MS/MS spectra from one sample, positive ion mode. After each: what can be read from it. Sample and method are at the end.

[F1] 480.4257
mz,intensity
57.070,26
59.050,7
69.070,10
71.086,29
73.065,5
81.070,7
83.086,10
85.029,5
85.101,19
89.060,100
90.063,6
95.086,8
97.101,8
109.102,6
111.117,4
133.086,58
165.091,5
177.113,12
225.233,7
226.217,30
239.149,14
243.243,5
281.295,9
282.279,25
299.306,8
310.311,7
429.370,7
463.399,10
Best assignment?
Main product ions: 239.149 C10H23O6+, 226.217 C14H28NO+, 85.101 C6H13+, 71.086 C5H11+, 69.070 C5H9+, 57.070 C4H9+. Composition C26H58NO6+; not identified further. Eluted at 5.9 min.

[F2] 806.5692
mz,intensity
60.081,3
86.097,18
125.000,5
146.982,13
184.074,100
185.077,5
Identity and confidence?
Assigned ions: 184.074 C5H15NO4P+, 125.000 C2H6O4P+, 86.097 C5H12N+. [M+H]+ of PC 38:6, C46H80NO8P. Eluted at 6.0 min.

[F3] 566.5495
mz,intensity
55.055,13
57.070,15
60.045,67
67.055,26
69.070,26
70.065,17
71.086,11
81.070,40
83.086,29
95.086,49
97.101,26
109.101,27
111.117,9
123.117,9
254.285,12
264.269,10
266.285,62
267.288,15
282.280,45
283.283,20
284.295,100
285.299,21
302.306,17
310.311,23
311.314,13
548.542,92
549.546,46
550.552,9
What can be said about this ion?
Composition C36H72NO3+; not identified further. Likely class: Sphingolipids. Eluted at 6.0 min.

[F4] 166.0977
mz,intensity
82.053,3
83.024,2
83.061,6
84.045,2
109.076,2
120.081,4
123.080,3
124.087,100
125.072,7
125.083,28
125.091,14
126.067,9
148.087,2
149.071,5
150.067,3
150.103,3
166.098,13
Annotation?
Assigned ions: 149.071 C8H9N2O+, 126.067 C5H8N3O+, 125.072 C6H9N2O+, 124.087 C6H10N3+, 83.061 C4H7N2+. Composition C8H12N3O+; not identified further. Eluted at 6.0 min.

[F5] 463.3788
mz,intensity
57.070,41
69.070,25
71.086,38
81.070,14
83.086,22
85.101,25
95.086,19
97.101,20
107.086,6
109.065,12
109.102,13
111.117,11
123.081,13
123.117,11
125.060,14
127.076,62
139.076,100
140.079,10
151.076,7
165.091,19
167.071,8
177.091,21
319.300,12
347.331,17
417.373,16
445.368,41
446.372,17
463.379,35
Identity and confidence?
Assigned ions: 445.368 C29H49O3+, 139.076 C8H11O2+, 127.076 C7H11O2+, 85.101 C6H13+, 71.086 C5H11+, 57.070 C4H9+. Composition C29H51O4+; not identified further. Eluted at 6.0 min.

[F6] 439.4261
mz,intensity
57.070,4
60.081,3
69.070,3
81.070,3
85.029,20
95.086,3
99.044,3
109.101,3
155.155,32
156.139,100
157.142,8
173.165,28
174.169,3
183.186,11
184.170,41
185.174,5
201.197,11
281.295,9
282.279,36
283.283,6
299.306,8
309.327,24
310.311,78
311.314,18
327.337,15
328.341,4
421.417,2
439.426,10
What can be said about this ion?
Peaks explained: 310.311 C20H40NO+, 282.279 C18H36NO+, 184.170 C11H22NO+, 173.165 C9H21N2O+, 156.139 C9H18NO+, 155.155 C9H19N2+. Likely formula C27H54N2O2 ([M+H]+, ion C27H55N2O2+). Eluted at 6.2 min.

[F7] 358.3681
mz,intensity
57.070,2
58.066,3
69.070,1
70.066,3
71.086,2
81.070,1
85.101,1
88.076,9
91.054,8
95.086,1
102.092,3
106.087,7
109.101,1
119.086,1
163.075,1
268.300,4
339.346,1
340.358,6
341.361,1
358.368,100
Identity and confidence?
Peaks explained: 340.358 C22H46NO+, 268.300 C18H38N+, 106.087 C4H12NO2+, 88.076 C4H10NO+, 70.066 C4H8N+, 58.066 C3H8N+. Composition C22H48NO2+; not identified further. Eluted at 6.3 min.

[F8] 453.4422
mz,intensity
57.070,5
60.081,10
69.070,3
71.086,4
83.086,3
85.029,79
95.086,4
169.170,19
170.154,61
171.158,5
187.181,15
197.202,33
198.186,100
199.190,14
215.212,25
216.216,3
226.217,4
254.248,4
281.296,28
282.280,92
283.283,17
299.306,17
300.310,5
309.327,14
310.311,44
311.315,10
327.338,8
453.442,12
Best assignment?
Peaks explained: 282.280 C18H36NO+, 198.186 C12H24NO+, 85.029 C4H5O2+. Likely formula C28H56N2O2 ([M+H]+, ion C28H57N2O2+). Eluted at 6.3 min.
Chance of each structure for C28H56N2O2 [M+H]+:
  N-[2-(octanoylamino)ethyl]octadecanamide, CCCCCCCCCCCCCCCCCC(=O)NCCNC(=O)CCCCCCC 48%
  CCCCCCCCCCCCCCCC(=O)NCCNC(=O)CCCCCCCCC (in silico) 3%
  something else 49%

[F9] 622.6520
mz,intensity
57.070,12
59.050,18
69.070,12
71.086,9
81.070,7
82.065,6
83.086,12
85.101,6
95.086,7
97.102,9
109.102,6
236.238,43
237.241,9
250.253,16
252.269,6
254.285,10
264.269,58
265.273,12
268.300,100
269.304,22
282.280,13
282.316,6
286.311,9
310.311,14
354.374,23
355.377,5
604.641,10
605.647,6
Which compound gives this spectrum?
Fragment formulas: 354.374 C23H48NO+, 268.300 C18H38N+, 264.269 C18H34N+, 250.253 C17H32N+, 236.238 C16H30N+, 59.050 C3H7O+. Best formula C41H83NO2 as [M+H]+; not identified further. Eluted at 6.4 min.

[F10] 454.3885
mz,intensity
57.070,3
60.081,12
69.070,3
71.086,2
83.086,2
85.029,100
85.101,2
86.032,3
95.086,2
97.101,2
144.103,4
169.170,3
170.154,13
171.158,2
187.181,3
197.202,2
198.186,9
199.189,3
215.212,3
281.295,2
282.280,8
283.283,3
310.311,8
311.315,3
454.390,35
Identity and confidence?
Fragments are those of a acylcarnitine. Mass fits CAR 20:1, C27H51NO4, as [M+H]+. Eluted at 6.4 min.

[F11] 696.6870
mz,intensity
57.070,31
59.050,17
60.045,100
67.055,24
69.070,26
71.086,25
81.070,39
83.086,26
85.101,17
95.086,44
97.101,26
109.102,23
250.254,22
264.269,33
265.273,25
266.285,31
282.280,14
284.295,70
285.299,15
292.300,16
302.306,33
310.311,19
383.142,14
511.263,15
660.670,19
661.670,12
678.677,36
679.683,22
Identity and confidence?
Fragments: 284.295 C18H38NO+, 60.045 C2H6NO+. Likely formula C44H89NO4 ([M+H]+, ion C44H90NO4+). Likely class: Sphingolipids. Eluted at 6.4 min.

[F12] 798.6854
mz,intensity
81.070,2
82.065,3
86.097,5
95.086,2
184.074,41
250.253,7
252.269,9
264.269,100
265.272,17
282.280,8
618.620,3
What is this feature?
Peaks explained: 282.280 C18H36NO+, 264.269 C18H34N+, 252.269 C17H34N+, 250.253 C17H32N+. hexosylceramide; HexCer 18:1;O2/23:0; C47H91NO8; [M+H]+. Double-bond positions are not determined. Eluted at 6.4 min.

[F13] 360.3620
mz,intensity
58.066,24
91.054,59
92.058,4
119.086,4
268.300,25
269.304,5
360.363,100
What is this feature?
Cetalkonium, CCCCCCCCCCCCCCCC[N+](C)(C)Cc1ccccc1 or a close isomer (C25H46N, [M]+). Likely class: Benzene and substituted derivatives. Eluted at 6.5 min.
Chance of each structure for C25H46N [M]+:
  Cetalkonium, CCCCCCCCCCCCCCCC[N+](C)(C)Cc1ccccc1 96%
  something else 4%

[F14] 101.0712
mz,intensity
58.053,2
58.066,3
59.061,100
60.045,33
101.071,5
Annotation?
Main product ions: 60.045 C2H6NO+, 59.061 C2H7N2+. Composition C4H9N2O+; not identified further. Likely class: Carboxylic acids and derivatives. Eluted at 6.5 min.

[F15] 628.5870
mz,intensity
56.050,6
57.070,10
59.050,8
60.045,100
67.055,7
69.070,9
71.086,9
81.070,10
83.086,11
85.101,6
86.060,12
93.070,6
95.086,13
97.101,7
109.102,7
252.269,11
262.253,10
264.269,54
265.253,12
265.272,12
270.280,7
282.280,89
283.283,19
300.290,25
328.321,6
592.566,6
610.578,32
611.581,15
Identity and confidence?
Assigned ions: 282.280 C18H36NO+, 264.269 C18H34N+, 60.045 C2H6NO+. Composition C38H78NO5+; not identified further. Likely class: Sphingolipids. Eluted at 6.6 min.

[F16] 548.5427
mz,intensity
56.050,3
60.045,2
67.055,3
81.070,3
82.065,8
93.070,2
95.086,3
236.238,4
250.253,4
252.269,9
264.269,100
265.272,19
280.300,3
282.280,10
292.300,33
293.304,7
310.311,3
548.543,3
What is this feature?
Fragment formulas: 292.300 C20H38N+, 282.280 C18H36NO+, 264.269 C18H34N+, 252.269 C17H34N+. Lipid: Cer 36:1;O2 (C36H71NO3, [M+H-H2O]+). Only the total of carbons and double bonds is known. Eluted at 6.7 min.

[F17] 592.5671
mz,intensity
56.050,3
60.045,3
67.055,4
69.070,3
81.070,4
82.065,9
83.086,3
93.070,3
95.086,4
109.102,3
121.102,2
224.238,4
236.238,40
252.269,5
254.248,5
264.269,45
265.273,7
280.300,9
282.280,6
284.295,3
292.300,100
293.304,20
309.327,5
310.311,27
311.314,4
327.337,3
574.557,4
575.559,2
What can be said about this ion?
Assigned ions: 310.311 C20H40NO+, 292.300 C20H38N+, 280.300 C19H38N+, 264.269 C18H34N+, 236.238 C16H30N+, 82.065 C5H8N+. Level 3: Cer 38:2;O2 | C38H73NO3 | [M+H]+. Only the total of carbons and double bonds is known. Eluted at 6.7 min.

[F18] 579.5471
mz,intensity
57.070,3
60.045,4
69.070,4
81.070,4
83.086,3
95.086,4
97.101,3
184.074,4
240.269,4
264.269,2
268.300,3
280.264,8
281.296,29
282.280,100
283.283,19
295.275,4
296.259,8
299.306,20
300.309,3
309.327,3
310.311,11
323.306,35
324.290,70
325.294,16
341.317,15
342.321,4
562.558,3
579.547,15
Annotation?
Assigned ions: 324.290 C20H38NO2+, 323.306 C20H39N2O+, 282.280 C18H36NO+. Likely formula C36H70N2O3 ([M+H]+, ion C36H71N2O3+). Eluted at 6.7 min.
Chance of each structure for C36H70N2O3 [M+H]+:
  CCCCCCCCCCCCCCCC(=O)NCCN(C(C)=O)C(=O)CCCCCCCCCCCCCCC (in silico) 13%
  CCCCCCCCCCCCCCCC(=O)N(CCNC(C)=O)C(=O)CCCCCCCCCCCCCCC (in silico) 3%
  something else 84%

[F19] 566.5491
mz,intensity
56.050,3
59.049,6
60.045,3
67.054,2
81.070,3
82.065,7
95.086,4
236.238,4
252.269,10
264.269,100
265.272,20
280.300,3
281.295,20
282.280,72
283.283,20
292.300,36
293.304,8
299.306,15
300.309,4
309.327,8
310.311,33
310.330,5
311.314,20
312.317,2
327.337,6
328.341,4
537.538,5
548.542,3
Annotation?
Assigned ions: 292.300 C20H38N+, 282.280 C18H36NO+, 264.269 C18H34N+. [M+H]+ of Cer 36:1;O2, C36H71NO3 (rule-based lipid annotation). Eluted at 6.8 min.

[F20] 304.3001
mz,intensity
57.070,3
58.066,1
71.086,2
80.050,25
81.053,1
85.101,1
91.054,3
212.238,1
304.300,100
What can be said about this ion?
Fragment formulas: 212.238 C14H30N+, 91.054 C7H7+, 85.101 C6H13+, 80.050 C5H6N+, 71.086 C5H11+, 57.070 C4H9+. Composition C21H38N+; not identified further. Eluted at 6.8 min.

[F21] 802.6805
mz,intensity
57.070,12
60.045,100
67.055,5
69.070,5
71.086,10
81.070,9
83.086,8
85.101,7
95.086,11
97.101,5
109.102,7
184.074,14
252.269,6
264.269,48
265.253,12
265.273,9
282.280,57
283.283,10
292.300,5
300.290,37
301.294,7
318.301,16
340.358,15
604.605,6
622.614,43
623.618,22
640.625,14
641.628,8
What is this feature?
Likely formula C46H91NO9 ([M+H]+, ion C46H92NO9+). Likely class: Fatty Acyls. Eluted at 6.8 min.

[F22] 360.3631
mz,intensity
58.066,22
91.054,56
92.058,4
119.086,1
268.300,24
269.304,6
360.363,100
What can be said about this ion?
Peaks explained: 268.300 C18H38N+, 91.054 C7H7+. Composition C25H46N+; not identified further. Likely class: Benzene and substituted derivatives. Eluted at 6.8 min.

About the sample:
Organism or sample type: Mus musculus
Acquired on: Q-Exactive
Run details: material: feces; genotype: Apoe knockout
Data set: ApoEKO IHC mousegut
